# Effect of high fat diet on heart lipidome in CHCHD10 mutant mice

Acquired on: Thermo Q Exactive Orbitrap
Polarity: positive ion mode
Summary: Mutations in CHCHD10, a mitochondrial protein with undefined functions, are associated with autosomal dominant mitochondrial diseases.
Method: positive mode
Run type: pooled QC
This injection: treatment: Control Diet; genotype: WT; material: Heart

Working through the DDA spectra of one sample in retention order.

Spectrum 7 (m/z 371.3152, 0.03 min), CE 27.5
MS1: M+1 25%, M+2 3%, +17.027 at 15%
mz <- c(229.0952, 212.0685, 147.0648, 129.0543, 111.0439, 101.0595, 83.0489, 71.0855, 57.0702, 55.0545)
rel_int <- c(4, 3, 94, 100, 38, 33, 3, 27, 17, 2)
ann <- c(NA, NA, "C6H11O4+", "C6H9O3+", "C6H7O2+", "C5H9O2+", NA, "C5H11+", "C4H9+", "C4H7+")
Annotation?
[M+H]+ of Di(2-ethylhexyl) adipate (C22H42O4); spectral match. CCCCC(CC)COC(=O)CCCCC(=O)OCC(CC)CCCC. Belongs to Lipids and lipid-like molecules > Fatty Acyls.

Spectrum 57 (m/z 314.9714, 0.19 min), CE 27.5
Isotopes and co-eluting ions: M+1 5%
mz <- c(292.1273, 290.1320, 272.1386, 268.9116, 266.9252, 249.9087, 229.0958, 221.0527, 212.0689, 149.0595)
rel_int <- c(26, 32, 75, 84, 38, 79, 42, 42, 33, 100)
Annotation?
Unknown.

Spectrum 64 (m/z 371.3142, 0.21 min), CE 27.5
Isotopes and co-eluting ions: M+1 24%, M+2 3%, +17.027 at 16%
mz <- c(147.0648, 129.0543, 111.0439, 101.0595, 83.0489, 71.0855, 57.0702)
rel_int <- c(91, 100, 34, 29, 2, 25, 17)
ann <- c("C6H11O4+", "C6H9O3+", "C6H7O2+", "C5H9O2+", NA, "C5H11+", "C4H9+")
Annotation?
[M+H]+ of Di(2-ethylhexyl) adipate (C22H42O4); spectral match. CCCCC(CC)COC(=O)CCCCC(=O)OCC(CC)CCCC. Compound class: Lipids and lipid-like molecules > Fatty Acyls.

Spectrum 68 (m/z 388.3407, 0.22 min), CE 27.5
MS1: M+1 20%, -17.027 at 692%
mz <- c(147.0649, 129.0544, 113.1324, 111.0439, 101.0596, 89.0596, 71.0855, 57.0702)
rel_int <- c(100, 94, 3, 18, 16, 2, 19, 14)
ann <- c("C6H11O4+", "C6H9O3+", NA, "C6H7O2+", "C5H9O2+", NA, "C5H11+", "C4H9+")
What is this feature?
Composition C22H46NO4+; not identified further. Class: Fatty Acyls. (p = 1.00)

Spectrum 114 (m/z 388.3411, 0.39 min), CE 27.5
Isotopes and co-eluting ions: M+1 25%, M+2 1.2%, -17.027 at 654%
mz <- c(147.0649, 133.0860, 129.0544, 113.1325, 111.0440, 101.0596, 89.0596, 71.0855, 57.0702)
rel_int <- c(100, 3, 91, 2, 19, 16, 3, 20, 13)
ann <- c("C6H11O4+", NA, "C6H9O3+", NA, "C6H7O2+", "C5H9O2+", NA, "C5H11+", "C4H9+")
What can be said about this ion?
Composition C22H46NO4+; not identified further. (p = 1.00)

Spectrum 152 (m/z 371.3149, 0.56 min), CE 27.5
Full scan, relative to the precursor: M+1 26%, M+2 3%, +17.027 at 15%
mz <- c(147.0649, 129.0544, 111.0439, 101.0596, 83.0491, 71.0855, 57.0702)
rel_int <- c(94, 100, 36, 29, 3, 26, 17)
ann <- c("C6H11O4+", "C6H9O3+", "C6H7O2+", "C5H9O2+", NA, "C5H11+", "C4H9+")
What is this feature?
Level 2: Di(2-ethylhexyl) adipate | C22H42O4 | [M+H]+ | CCCCC(CC)COC(=O)CCCCC(=O)OCC(CC)CCCC. (Fatty Acyls)

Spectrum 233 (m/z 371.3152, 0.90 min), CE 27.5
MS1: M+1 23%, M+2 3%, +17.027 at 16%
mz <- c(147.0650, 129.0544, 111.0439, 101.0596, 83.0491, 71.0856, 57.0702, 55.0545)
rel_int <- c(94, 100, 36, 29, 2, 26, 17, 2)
ann <- c("C6H11O4+", "C6H9O3+", "C6H7O2+", "C5H9O2+", NA, "C5H11+", "C4H9+", "C4H7+")
Which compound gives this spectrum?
[M+H]+ of Di(2-ethylhexyl) adipate (C22H42O4); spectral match. CCCCC(CC)COC(=O)CCCCC(=O)OCC(CC)CCCC

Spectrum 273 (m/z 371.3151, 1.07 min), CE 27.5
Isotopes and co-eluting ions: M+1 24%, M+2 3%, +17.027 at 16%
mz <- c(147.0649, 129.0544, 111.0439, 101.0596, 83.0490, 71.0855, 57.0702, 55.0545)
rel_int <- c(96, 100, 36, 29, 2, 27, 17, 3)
ann <- c("C6H11O4+", "C6H9O3+", "C6H7O2+", "C5H9O2+", NA, "C5H11+", "C4H9+", "C4H7+")
What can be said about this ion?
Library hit: Di(2-ethylhexyl) adipate; C22H42O4; [M+H]+; CCCCC(CC)COC(=O)CCCCC(=O)OCC(CC)CCCC. A positional isomer or stereoisomer could give the same spectrum.

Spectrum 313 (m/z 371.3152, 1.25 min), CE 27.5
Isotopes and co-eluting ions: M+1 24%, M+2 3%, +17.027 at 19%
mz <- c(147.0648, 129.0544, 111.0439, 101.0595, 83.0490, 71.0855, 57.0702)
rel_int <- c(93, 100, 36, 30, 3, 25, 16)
ann <- c("C6H11O4+", "C6H9O3+", "C6H7O2+", "C5H9O2+", NA, "C5H11+", "C4H9+")
Which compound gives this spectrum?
Neutral formula C22H42O4 ([M+H]+); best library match Di(2-ethylhexyl) adipate, SMILES CCCCC(CC)COC(=O)CCCCC(=O)OCC(CC)CCCC.

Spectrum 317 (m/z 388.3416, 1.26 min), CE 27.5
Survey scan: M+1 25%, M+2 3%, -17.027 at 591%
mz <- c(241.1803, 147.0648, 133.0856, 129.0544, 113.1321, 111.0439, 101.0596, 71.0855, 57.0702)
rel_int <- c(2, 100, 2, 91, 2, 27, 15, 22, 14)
ann <- c(NA, "C6H11O4+", NA, "C6H9O3+", NA, "C6H7O2+", "C5H9O2+", "C5H11+", "C4H9+")
What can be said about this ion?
Composition C22H46NO4+; not identified further. Class: Fatty Acyls. (p = 1.00)

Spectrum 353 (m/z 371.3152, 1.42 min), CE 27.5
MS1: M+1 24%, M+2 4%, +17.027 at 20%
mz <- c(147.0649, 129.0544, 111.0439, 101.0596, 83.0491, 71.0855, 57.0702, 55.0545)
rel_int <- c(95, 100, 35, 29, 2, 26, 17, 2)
ann <- c("C6H11O4+", "C6H9O3+", "C6H7O2+", "C5H9O2+", NA, "C5H11+", "C4H9+", "C4H7+")
What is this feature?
[M+H]+, C22H42O4, CCCCC(CC)COC(=O)CCCCC(=O)OCC(CC)CCCC, Di(2-ethylhexyl) adipate [level 2]. (Fatty Acyls)

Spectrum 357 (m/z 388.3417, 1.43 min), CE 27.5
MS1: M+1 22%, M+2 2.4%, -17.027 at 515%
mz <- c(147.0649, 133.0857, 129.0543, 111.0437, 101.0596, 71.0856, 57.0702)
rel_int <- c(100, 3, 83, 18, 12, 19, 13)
ann <- c("C6H11O4+", NA, "C6H9O3+", "C6H7O2+", "C5H9O2+", "C5H11+", "C4H9+")
Which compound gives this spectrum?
Composition C22H46NO4+; not identified further. Class: Fatty Acyls. (p = 1.00)

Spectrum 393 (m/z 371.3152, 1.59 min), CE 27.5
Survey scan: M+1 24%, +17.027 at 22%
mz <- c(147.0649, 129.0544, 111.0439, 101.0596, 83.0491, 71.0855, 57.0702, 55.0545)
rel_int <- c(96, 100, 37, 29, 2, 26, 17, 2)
ann <- c("C6H11O4+", "C6H9O3+", "C6H7O2+", "C5H9O2+", NA, "C5H11+", "C4H9+", "C4H7+")
Annotation?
C22H42O4, seen as [M+H]+. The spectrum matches Di(2-ethylhexyl) adipate, CCCCC(CC)COC(=O)CCCCC(=O)OCC(CC)CCCC (MSI level 2).

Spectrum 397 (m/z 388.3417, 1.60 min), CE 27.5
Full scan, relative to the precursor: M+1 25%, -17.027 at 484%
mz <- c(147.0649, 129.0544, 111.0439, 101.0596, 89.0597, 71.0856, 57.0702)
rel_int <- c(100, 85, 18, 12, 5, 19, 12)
ann <- c("C6H11O4+", "C6H9O3+", "C6H7O2+", "C5H9O2+", NA, "C5H11+", "C4H9+")
Identity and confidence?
Composition C22H46NO4+; not identified further. Class: Fatty Acyls. (p = 1.00)

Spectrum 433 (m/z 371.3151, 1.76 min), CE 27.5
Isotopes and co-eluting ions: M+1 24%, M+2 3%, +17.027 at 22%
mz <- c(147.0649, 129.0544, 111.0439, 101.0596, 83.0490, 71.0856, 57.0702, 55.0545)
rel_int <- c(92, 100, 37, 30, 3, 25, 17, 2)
ann <- c("C6H11O4+", "C6H9O3+", "C6H7O2+", "C5H9O2+", NA, "C5H11+", "C4H9+", "C4H7+")
What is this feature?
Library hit: Di(2-ethylhexyl) adipate; C22H42O4; [M+H]+; CCCCC(CC)COC(=O)CCCCC(=O)OCC(CC)CCCC. A positional isomer or stereoisomer could give the same spectrum. Compound class: Fatty Acyls.

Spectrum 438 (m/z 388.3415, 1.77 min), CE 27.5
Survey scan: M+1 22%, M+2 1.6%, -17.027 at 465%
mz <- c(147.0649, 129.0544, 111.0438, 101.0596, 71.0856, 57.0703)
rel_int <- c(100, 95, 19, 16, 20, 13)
ann <- c("C6H11O4+", "C6H9O3+", "C6H7O2+", "C5H9O2+", "C5H11+", "C4H9+")
What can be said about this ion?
Composition C22H46NO4+; not identified further. (p = 1.00)

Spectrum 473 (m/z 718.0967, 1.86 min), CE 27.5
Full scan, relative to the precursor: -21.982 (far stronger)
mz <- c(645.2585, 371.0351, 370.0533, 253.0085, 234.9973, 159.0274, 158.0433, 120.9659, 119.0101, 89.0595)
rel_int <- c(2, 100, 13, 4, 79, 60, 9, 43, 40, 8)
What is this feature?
Unassigned.

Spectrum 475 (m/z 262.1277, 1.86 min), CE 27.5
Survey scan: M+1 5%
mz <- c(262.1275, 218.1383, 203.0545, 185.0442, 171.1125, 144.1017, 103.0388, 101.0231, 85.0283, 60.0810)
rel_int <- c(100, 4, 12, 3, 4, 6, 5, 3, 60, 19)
ann <- c("precursor", NA, "C8H11O6+ (C3H9N lost)", "C8H9O5+ (C3H11NO lost)", NA, "C7H14NO2+", "C4H7O3+", "C4H5O3+", "C4H5O2+", "C3H10N+")
Identity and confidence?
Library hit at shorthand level: CAR 4:1;O2 | C11H19NO6 | [M+H]+. Only the carbons, unsaturation and extra oxygens of the chain are known. Belongs to acylcarnitine.

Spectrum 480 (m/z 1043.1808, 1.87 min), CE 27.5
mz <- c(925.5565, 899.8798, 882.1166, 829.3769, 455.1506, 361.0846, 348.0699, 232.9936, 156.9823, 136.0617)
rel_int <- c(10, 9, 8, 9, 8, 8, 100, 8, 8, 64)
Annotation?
No confident match or formula.

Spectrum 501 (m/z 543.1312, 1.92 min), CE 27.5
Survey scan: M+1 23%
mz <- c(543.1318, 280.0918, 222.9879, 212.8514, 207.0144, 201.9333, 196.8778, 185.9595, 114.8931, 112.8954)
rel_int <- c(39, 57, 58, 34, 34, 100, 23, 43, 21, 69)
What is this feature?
No confident match or formula.
